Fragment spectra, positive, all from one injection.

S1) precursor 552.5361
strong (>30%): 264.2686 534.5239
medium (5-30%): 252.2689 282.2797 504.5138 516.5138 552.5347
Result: [M+H]+ of Cer 18:1;O2/17:0, C35H69NO3 (rule-based lipid annotation). tR 7.1 min.
Annotated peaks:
252.2689 C17H34N+
264.2686 C18H34N+
282.2797 C18H36NO+
504.5138 C34H66NO+ (loss of CH4O2)
516.5138 C35H66NO+ (loss of 2 H2O)
534.5239 C35H68NO2+ (loss of H2O)
552.5347 C35H70NO3+ precursor

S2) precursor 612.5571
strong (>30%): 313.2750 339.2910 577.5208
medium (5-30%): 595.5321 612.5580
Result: Fragments are those of a diacylglycerol. Mass fits DG 16:0_18:1, C37H70O5, as [M+NH4]+. tR 7.9 min.
Annotated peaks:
313.2750 C19H37O3+
339.2910 C21H39O3+
577.5208 C37H69O4+ (loss of H2O + NH3)
595.5321 C37H71O5+ (loss of NH3)
612.5580 C37H74NO5+ precursor

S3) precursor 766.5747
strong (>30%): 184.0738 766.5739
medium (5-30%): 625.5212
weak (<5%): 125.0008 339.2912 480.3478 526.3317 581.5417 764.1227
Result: ether phosphatidylcholine; PC O-36:5; C44H80NO7P; [M+H]+. tR 6.4 min.
Annotated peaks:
125.0008 C2H6O4P+
184.0738 C5H15NO4P+
339.2912 C21H39O3+
480.3478 C24H51NO6P+
526.3317 C28H49NO6P+
766.5739 C44H81NO7P+ precursor

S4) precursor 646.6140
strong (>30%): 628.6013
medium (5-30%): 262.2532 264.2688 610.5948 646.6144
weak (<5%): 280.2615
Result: C42H80NO3+; most likely C42H79NO3 as [M+H]+. No structure assigned. tR 8.1 min.
Annotated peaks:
262.2532 C18H32N+
264.2688 C18H34N+
610.5948 C42H76NO+ (loss of 2 H2O)
628.6013 C42H78NO2+ (loss of H2O)
646.6144 C42H80NO3+ precursor

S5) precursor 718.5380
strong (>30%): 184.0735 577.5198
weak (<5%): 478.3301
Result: Ion formula C39H77NO8P+; adduct and structure open. tR 6.8 min.
Annotated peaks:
184.0735 C5H15NO4P+
577.5198 C37H69O4+

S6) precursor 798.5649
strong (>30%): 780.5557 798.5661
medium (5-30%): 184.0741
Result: C44H81NO9P+; most likely C44H80NO9P as [M+H]+. No structure assigned. tR 4.9 min.
Annotated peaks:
184.0741 C5H15NO4P+
780.5557 C44H79NO8P+ (loss of H2O)
798.5661 C44H81NO9P+ precursor

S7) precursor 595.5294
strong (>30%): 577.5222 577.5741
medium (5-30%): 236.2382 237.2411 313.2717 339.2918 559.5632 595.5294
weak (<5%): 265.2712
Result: C37H71O5+; most likely C37H70O5 as [M+H]+. No structure assigned. Class: Glycerolipids. tR 8.0 min.
Annotated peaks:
339.2918 C21H39O3+
577.5222 C37H69O4+ (loss of H2O)
595.5294 C37H71O5+ precursor

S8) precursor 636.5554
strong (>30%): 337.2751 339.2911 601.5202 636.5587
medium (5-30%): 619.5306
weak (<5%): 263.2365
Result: diacylglycerol; DG 18:1_18:2; C39H70O5; [M+NH4]+. tR 7.6 min.
Annotated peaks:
337.2751 C21H37O3+
339.2911 C21H39O3+
601.5202 C39H69O4+ (loss of H2O + NH3)
619.5306 C39H71O5+ (loss of NH3)
636.5587 C39H74NO5+ precursor

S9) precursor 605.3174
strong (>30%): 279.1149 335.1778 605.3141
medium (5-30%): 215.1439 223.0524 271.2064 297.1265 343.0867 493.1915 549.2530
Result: Tentative: Bis (2,4-di-tert-butylphenyl) pentaerythritol diphosphite (C33H50O6P2, [M+H]+), CC(C)(C)c1ccc(OP2OCC3(CO2)COP(Oc2ccc(C(C)(C)C)cc2C(C)(C)C)OC3)c(C(C)(C)C)c1, or a close isomer. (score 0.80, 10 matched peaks). tR 7.2 min.
Annotated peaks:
215.1439 C15H19O+
223.0524 C11H12O3P+
271.2064 C19H27O+
279.1149 C15H20O3P+
605.3141 C33H51O6P2+ precursor

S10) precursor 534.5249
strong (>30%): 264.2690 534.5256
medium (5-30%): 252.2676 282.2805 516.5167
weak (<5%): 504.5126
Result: Ion formula C35H68NO2+; adduct and structure open. Class: Sphingolipids. tR 7.1 min.
Annotated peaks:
264.2690 C18H34N+
282.2805 C18H36NO+
516.5167 C35H66NO+ (loss of H2O)
534.5256 C35H68NO2+ precursor

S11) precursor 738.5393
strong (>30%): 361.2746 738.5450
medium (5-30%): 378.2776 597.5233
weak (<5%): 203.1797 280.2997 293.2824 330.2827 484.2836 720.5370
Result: C42H77NO7P+; most likely C42H76NO7P as [M+H]+. No structure assigned. Class: Glycerophospholipids. tR 6.9 min.
Annotated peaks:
203.1797 C15H23+
280.2997 C19H38N+
361.2746 C23H37O3+
378.2776 C19H41NO4P+
484.2836 C25H43NO6P+
597.5233 C40H69O3+
720.5370 C42H75NO6P+ (loss of H2O)
738.5450 C42H77NO7P+ precursor

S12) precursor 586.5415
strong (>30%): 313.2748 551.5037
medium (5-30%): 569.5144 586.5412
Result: Level 3: DG 16:0_16:0 | C35H68O5 | [M+NH4]+. tR 7.8 min.
Annotated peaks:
313.2748 C19H37O3+
551.5037 C35H67O4+ (loss of H2O + NH3)
569.5144 C35H69O5+ (loss of NH3)
586.5412 C35H72NO5+ precursor

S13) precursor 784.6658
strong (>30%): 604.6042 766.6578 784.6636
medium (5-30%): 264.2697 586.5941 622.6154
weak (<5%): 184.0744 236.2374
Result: C46H90NO8+; most likely C46H89NO8 as [M+H]+. No structure assigned. Class: Sphingolipids. tR 7.9 min.
Annotated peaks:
236.2374 C16H30N+
264.2697 C18H34N+
586.5941 C40H76NO+
604.6042 C40H78NO2+
622.6154 C40H80NO3+
766.6578 C46H88NO7+ (loss of H2O)
784.6636 C46H90NO8+ precursor

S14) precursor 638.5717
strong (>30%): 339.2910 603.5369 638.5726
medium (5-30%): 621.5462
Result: diacylglycerol; DG 18:1_18:1; C39H72O5; [M+NH4]+. tR 8.0 min.
Annotated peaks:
339.2910 C21H39O3+
603.5369 C39H71O4+ (loss of H2O + NH3)
621.5462 C39H73O5+ (loss of NH3)
638.5726 C39H76NO5+ precursor

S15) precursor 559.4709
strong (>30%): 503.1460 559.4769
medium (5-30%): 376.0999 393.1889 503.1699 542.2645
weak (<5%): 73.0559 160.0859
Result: No annotation. tR 2.9 min.

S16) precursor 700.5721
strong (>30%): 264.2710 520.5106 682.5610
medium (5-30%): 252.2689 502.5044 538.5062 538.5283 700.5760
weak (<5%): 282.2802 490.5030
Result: Fragments are those of a hexosylceramide. Mass fits HexCer 18:1;O2/16:0, C40H77NO8, as [M+H]+. tR 6.1 min.
Annotated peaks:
252.2689 C17H34N+
264.2710 C18H34N+
490.5030 C33H64NO+
520.5106 C34H66NO2+
682.5610 C40H76NO7+ (loss of H2O)
700.5760 C40H78NO8+ precursor

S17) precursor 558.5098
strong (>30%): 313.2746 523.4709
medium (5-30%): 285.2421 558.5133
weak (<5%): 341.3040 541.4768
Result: Fragments are those of a diacylglycerol. Mass fits DG 14:0_16:0, C33H64O5, as [M+NH4]+. tR 7.3 min.
Annotated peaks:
285.2421 C17H33O3+
313.2746 C19H37O3+
523.4709 C33H63O4+ (loss of H2O + NH3)
558.5133 C33H68NO5+ precursor

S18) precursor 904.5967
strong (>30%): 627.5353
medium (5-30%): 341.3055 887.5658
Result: C47H87NO13P+; most likely C47H83O13P as [M+NH4]+. No structure assigned. Class: Glycerophospholipids. tR 6.0 min.
Annotated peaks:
341.3055 C21H41O3+
627.5353 C41H71O4+
887.5658 C47H84O13P+ (loss of NH3)

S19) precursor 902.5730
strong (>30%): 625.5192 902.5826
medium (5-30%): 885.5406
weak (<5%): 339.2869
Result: C47H85NO13P+; most likely C47H81O13P as [M+NH4]+. No structure assigned. Class: Glycerophospholipids. tR 5.5 min.

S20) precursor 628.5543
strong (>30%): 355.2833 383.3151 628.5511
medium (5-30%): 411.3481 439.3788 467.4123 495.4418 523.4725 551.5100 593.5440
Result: [M+NH4]+ of TG 34:0, C37H70O6 (rule-based lipid annotation). Only the total of carbons and double bonds is known. tR 8.3 min.
Annotated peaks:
383.3151 C23H43O4+
411.3481 C25H47O4+
439.3788 C27H51O4+
467.4123 C29H55O4+
495.4418 C31H59O4+
523.4725 C33H63O4+
628.5511 C37H74NO6+ precursor

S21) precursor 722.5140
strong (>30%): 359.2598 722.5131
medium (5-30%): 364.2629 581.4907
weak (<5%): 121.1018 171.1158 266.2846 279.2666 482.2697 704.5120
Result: C41H73NO7P+; most likely C41H72NO7P as [M+H]+. No structure assigned. Class: Glycerophospholipids. tR 6.3 min.
Annotated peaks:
266.2846 C18H36N+
359.2598 C23H35O3+
482.2697 C25H41NO6P+
722.5131 C41H73NO7P+ precursor

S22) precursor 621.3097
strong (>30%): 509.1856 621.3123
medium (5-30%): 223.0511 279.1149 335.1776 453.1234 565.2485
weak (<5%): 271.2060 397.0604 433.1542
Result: C33H51O7P2+; most likely C33H50O7P2 as [M+H]+. No structure assigned. tR 4.8 min.
Structure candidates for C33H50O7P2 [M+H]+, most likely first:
30% CC(C)(C)c1ccc(OP2OCC3(CO2)COP(=O)(Oc2ccc(C(C)(C)C)cc2C(C)(C)C)OC3)c(C(C)(C)C)c1
4% CC(C)(C)c1ccc(OP2(=O)OCC3(CO2)COP(=O)(c2ccc(C(C)(C)C)cc2C(C)(C)C)OC3)c(C(C)(C)C)c1 (in silico)
66% none of these
Annotated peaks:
223.0511 C4H17O6P2+
271.2060 C19H27O+
279.1149 C15H20O3P+
397.0604 C17H19O7P2+
433.1542 C19H31O7P2+
453.1234 C21H27O7P2+
509.1856 C25H35O7P2+
565.2485 C29H43O7P2+ (loss of C4H8)
621.3123 C33H51O7P2+ precursor

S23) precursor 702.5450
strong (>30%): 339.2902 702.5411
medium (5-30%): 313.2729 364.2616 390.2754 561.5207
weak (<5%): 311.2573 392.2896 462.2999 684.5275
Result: C39H77NO7P+; most likely C39H76NO7P as [M+H]+. No structure assigned. Class: Glycerophospholipids. tR 7.1 min.
Annotated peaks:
311.2573 C19H35O3+
313.2729 C19H37O3+
339.2902 C21H39O3+
364.2616 C18H39NO4P+
462.2999 C23H45NO6P+
702.5411 C39H77NO7P+ precursor

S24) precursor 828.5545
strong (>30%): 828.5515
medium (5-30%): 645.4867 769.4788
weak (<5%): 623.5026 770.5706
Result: C46H80NNaO8P+; most likely C46H80NO8P as [M+Na]+. No structure assigned. Class: Glycerophospholipids. tR 6.0 min.
Annotated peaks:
769.4788 C43H71NaO8P+ (loss of C3H9N)
828.5515 C46H80NNaO8P+ precursor

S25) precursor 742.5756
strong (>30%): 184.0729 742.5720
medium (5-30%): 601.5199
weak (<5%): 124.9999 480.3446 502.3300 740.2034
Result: ether phosphatidylcholine; PC O-34:3; C42H80NO7P; [M+H]+. tR 6.4 min.
Annotated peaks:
124.9999 C2H6O4P+
184.0729 C5H15NO4P+
480.3446 C24H51NO6P+
502.3300 C26H49NO6P+
601.5199 C39H69O4+
742.5720 C42H81NO7P+ precursor

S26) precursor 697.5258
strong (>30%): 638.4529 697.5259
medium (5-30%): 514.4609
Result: [M+Na]+ of SM 32:1;O2, C37H75N2O6P. tR 5.0 min.
Annotated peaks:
638.4529 C34H66NNaO6P+ (loss of C3H9N)
697.5259 C37H75N2NaO6P+ precursor

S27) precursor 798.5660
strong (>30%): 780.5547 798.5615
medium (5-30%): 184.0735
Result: C44H81NO9P+; most likely C44H80NO9P as [M+H]+. No structure assigned. Class: Glycerophospholipids. tR 4.5 min.
Annotated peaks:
184.0735 C5H15NO4P+
780.5547 C44H79NO8P+ (loss of H2O)
798.5615 C44H81NO9P+ precursor

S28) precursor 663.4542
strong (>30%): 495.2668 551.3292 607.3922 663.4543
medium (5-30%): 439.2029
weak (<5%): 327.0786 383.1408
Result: Level 2: Tris(2,4-di-tert-butylphenyl)phosphate | C42H63O4P | [M+H]+ | CC(C)(C)c1ccc(OP(=O)(Oc2ccc(C(C)(C)C)cc2C(C)(C)C)Oc2ccc(C(C)(C)C)cc2C(C)(C)C)c(C(C)(C)C)c1. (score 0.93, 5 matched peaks). tR 7.5 min.
Annotated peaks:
383.1408 C22H24O4P+
439.2029 C26H32O4P+
495.2668 C30H40O4P+
551.3292 C34H48O4P+
607.3922 C38H56O4P+ (loss of C4H8)
663.4543 C42H64O4P+ precursor

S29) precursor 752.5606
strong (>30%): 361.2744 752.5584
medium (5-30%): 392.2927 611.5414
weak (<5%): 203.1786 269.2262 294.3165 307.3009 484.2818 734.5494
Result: [M+H]+ of PE O-38:5, C43H78NO7P. tR 7.2 min.
Annotated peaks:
269.2262 C20H29+
294.3165 C20H40N+
307.3009 C21H39O+
361.2744 C23H37O3+
392.2927 C20H43NO4P+
484.2818 C25H43NO6P+
611.5414 C41H71O3+
734.5494 C43H77NO6P+ (loss of H2O)
752.5584 C43H79NO7P+ precursor

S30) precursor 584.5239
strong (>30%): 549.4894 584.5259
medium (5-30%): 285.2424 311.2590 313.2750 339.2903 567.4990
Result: DG 32:1, C35H66O5, [M+NH4]+; diacylglycerol by its class-specific fragments. tR 7.4 min.
Annotated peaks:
285.2424 C17H33O3+
311.2590 C19H35O3+
313.2750 C19H37O3+
339.2903 C21H39O3+
549.4894 C35H65O4+ (loss of H2O + NH3)
567.4990 C35H67O5+ (loss of NH3)
584.5259 C35H70NO5+ precursor

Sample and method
Method: positive ion mode
Run type: pooled QC
Title: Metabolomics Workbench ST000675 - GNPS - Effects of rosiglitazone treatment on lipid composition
Tags: Metabolomics Workbench, ST000675, MS analysis
